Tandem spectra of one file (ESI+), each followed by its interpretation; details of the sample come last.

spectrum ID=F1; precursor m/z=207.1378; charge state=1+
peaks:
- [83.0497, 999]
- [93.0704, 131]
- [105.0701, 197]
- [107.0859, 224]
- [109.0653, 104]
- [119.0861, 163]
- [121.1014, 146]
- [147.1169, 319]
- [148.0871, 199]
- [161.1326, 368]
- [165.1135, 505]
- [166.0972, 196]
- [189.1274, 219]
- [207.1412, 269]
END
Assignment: Ion formula C13H19O2+; adduct and structure open. Eluted at 3.7 min.
Annotated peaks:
m/z 83.0497 C5H7O+
m/z 93.0704 C7H9+
m/z 105.0701 C8H9+
m/z 107.0859 C8H11+
m/z 109.0653 C7H9O+ (loss of C6H10O)
m/z 119.0861 C9H11+ (loss of C4H8O2)
m/z 121.1014 C9H13+ (loss of C4H6O2)
m/z 147.1169 C11H15+ (loss of C2H4O2)
m/z 161.1326 C12H17+ (loss of CH2O2)
m/z 189.1274 C13H17O+ (loss of H2O)

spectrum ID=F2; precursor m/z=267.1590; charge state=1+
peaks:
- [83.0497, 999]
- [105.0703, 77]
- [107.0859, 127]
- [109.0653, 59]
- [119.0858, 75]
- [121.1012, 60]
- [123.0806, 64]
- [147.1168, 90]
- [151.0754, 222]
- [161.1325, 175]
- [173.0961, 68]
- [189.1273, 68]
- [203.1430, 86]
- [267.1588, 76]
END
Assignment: Ion formula C15H23O4+; adduct and structure open. Eluted at 3.7 min.
Annotated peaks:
m/z 83.0497 C5H7O+
m/z 105.0703 C8H9+
m/z 107.0859 C8H11+
m/z 109.0653 C7H9O+
m/z 119.0858 C9H11+
m/z 121.1012 C9H13+
m/z 123.0806 C8H11O+
m/z 147.1168 C11H15+
m/z 151.0754 C9H11O2+
m/z 161.1325 C12H17+
m/z 173.0961 C12H13O+ (loss of C3H10O3)
m/z 189.1273 C13H17O+ (loss of C2H6O3)
m/z 203.1430 C14H19O+ (loss of CH2O2 + H2O)
m/z 267.1588 C15H23O4+ precursor

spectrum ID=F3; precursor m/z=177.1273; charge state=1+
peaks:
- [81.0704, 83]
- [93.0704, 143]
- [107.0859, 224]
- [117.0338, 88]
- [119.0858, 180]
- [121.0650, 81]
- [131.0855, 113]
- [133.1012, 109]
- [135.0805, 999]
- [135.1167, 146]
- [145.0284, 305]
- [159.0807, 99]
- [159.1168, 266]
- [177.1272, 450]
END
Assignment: Ion formula C12H17O+; adduct and structure open. Eluted at 3.7 min.
Annotated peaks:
m/z 81.0704 C6H9+ (loss of C6H8O)
m/z 93.0704 C7H9+ (loss of C5H8O)
m/z 107.0859 C8H11+ (loss of C4H6O)
m/z 119.0858 C9H11+ (loss of C3H6O)
m/z 121.0650 C8H9O+ (loss of C4H8)
m/z 131.0855 C10H11+ (loss of C2H6O)
m/z 133.1012 C10H13+ (loss of C2H4O)
m/z 135.0805 C9H11O+ (loss of C3H6)
m/z 135.1167 C10H15+ (loss of C2H2O)
m/z 159.1168 C12H15+ (loss of H2O)
m/z 177.1272 C12H17O+ precursor

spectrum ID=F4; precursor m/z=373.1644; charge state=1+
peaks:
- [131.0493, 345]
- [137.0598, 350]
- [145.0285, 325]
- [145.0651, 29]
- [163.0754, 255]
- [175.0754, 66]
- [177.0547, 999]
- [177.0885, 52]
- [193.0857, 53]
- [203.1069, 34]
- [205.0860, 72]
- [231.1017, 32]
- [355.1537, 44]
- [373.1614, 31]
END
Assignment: Ion formula C21H25O6+; adduct and structure open. Class: Diarylheptanoids. Eluted at 3.6 min.
Annotated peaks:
m/z 131.0493 C9H7O+
m/z 137.0598 C8H9O2+
m/z 145.0285 C9H5O2+
m/z 163.0754 C10H11O2+
m/z 175.0754 C11H11O2+
m/z 177.0547 C10H9O3+
m/z 193.0857 C11H13O3+
m/z 205.0860 C12H13O3+
m/z 355.1537 C21H23O5+ (loss of H2O)
m/z 373.1614 C21H25O6+ precursor

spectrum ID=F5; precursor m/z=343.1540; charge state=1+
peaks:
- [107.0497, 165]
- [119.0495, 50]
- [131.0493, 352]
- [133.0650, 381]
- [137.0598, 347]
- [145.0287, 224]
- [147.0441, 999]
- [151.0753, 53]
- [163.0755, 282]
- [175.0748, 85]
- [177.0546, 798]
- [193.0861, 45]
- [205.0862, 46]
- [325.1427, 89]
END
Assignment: Ion formula C20H23O5+; adduct and structure open. Eluted at 3.5 min.
Annotated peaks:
m/z 107.0497 C7H7O+
m/z 119.0495 C8H7O+
m/z 131.0493 C9H7O+
m/z 133.0650 C9H9O+
m/z 137.0598 C8H9O2+
m/z 145.0287 C9H5O2+
m/z 147.0441 C9H7O2+
m/z 151.0753 C9H11O2+
m/z 163.0755 C10H11O2+
m/z 175.0748 C11H11O2+
m/z 177.0546 C10H9O3+
m/z 193.0861 C11H13O3+
m/z 205.0862 C12H13O3+
m/z 325.1427 C20H21O4+ (loss of H2O)

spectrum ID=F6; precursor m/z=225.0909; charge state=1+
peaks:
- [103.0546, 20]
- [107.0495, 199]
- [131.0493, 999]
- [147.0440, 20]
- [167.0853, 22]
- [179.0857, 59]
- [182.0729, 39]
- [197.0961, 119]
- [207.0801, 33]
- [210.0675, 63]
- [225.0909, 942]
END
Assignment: Ion C15H13O2+, likely [M+H]+ of C15H12O2; structure open. Eluted at 3.7 min.
Annotated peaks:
m/z 107.0495 C7H7O+
m/z 131.0493 C9H7O+ (loss of C6H6O)
m/z 179.0857 C14H11+ (loss of CH2O2)
m/z 197.0961 C14H13O+ (loss of CO)
m/z 225.0909 C15H13O2+ precursor

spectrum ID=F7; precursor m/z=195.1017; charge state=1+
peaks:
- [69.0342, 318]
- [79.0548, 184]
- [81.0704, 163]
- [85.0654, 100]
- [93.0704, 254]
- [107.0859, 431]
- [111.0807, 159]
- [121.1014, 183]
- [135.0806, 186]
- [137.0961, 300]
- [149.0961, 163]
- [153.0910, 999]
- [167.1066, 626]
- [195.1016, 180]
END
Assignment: Ion C11H15O3+, likely [M+H]+ of C11H14O3; structure open. Eluted at 3.6 min.
Annotated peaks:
m/z 69.0342 C4H5O+
m/z 79.0548 C6H7+
m/z 81.0704 C6H9+
m/z 85.0654 C5H9O+
m/z 93.0704 C7H9+
m/z 107.0859 C8H11+ (loss of C3H4O3)
m/z 111.0807 C7H11O+ (loss of C4H4O2)
m/z 121.1014 C9H13+ (loss of C2H2O3)
m/z 135.0806 C9H11O+ (loss of C2H4O2)
m/z 137.0961 C9H13O+ (loss of C2H2O2)
m/z 149.0961 C10H13O+ (loss of CH2O2)
m/z 153.0910 C9H13O2+ (loss of C2H2O)
m/z 167.1066 C10H15O2+ (loss of CO)
m/z 195.1016 C11H15O3+ precursor

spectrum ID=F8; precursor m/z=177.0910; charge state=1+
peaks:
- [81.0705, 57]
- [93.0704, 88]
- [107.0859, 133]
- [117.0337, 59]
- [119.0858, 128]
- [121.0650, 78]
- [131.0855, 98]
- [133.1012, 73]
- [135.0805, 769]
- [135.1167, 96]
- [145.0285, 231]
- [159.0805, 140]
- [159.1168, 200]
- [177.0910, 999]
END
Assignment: Ion formula C11H13O2+; adduct and structure open. Eluted at 3.7 min.
Annotated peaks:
m/z 81.0705 C6H9+ (loss of C5H4O2)
m/z 93.0704 C7H9+ (loss of C4H4O2)
m/z 107.0859 C8H11+ (loss of C3H2O2)
m/z 117.0337 C8H5O+ (loss of C3H8O)
m/z 119.0858 C9H11+ (loss of C2H2O2)
m/z 121.0650 C8H9O+ (loss of C3H4O)
m/z 131.0855 C10H11+ (loss of CH2O2)
m/z 133.1012 C10H13+ (loss of CO2)
m/z 135.0805 C9H11O+ (loss of C2H2O)
m/z 159.0805 C11H11O+ (loss of H2O)
m/z 177.0910 C11H13O2+ precursor
Ranked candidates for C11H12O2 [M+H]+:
Cinnamyl acetate, CC(=O)OCC=Cc1ccccc1, p=15%
none of these, p=85%

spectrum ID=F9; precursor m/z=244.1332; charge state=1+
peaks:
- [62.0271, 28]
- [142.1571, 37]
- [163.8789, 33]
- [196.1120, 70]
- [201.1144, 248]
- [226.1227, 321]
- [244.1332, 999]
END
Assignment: Ion formula C15H18NO2+; adduct and structure open. Eluted at 3.6 min.
Annotated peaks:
m/z 196.1120 C14H14N+ (loss of CH4O2)
m/z 201.1144 C13H15NO+•
m/z 226.1227 C15H16NO+ (loss of H2O)
m/z 244.1332 C15H18NO2+ precursor
Ranked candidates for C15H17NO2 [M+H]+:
CC(=O)Cc1cc(C)cc2cc(C)c(N)c(O)c12, p=11%
Sterostrein O, CC1(C)CC2=C(C1)C(C)(O)c1ccncc1C2=O, p=4%
none of these, p=85%

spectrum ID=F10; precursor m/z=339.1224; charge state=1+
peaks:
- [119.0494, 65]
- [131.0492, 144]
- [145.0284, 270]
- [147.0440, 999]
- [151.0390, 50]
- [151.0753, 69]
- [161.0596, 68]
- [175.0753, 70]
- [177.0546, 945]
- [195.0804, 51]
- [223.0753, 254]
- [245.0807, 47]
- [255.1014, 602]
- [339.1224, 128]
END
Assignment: Putatively Demethoxycurcumin (C20H18O5, [M+H]+): COc1cc(C=CC(=O)CC(=O)C=Cc2ccc(O)cc2)ccc1O. Belongs to Diarylheptanoids. Eluted at 3.7 min.
Annotated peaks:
m/z 119.0494 C8H7O+ from *C=Cc1ccc(O)cc1
m/z 131.0492 C9H7O+
m/z 145.0284 C9H5O2+
m/z 147.0440 C9H7O2+ coumaroyl acylium
m/z 151.0390 C8H7O3+
m/z 151.0753 C9H11O2+
m/z 161.0596 C10H9O2+ from *CC(=O)C=Cc1ccc(O)cc1
m/z 175.0753 C11H11O2+
m/z 177.0546 C10H9O3+ feruloyl acylium
m/z 195.0804 C14H11O+
m/z 223.0753 C15H11O2+
m/z 255.1014 C16H15O3+ (loss of C4H4O2)
m/z 339.1224 C20H19O5+ precursor

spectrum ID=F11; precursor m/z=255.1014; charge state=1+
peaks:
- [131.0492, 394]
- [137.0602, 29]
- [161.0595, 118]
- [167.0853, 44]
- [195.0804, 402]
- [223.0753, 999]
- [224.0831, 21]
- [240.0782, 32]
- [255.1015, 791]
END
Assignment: Ion formula C16H15O3+; adduct and structure open. Possibly an in-source product of F10. Eluted at 3.8 min.
Annotated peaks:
m/z 131.0492 C9H7O+
m/z 161.0595 C10H9O2+ (loss of C6H6O)
m/z 167.0853 C13H11+ (loss of C3H4O3)
m/z 195.0804 C14H11O+ (loss of C2H4O2)
m/z 223.0753 C15H11O2+ (loss of CH4O)
m/z 255.1015 C16H15O3+ precursor

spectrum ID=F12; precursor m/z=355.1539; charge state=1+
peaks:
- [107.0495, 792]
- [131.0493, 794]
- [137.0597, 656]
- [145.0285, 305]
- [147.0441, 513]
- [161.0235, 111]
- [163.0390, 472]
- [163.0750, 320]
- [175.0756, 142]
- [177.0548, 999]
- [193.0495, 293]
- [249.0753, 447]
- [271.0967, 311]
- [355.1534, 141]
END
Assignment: Ion formula C21H23O5+; adduct and structure open. Eluted at 3.6 min.
Annotated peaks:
m/z 107.0495 C7H7O+
m/z 131.0493 C9H7O+
m/z 137.0597 C8H9O2+
m/z 145.0285 C9H5O2+
m/z 147.0441 C9H7O2+
m/z 161.0235 C9H5O3+
m/z 163.0390 C9H7O3+
m/z 163.0750 C10H11O2+
m/z 175.0756 C11H11O2+
m/z 177.0548 C10H9O3+
m/z 193.0495 C10H9O4+
m/z 249.0753 C13H13O5+
m/z 271.0967 C16H15O4+ (loss of C5H8O)
m/z 355.1534 C21H23O5+ precursor

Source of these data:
Study organism: Homo sapiens
Acquired on: Q Exactive
Method: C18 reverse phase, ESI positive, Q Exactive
Extract: methanol-water (1:1)
Data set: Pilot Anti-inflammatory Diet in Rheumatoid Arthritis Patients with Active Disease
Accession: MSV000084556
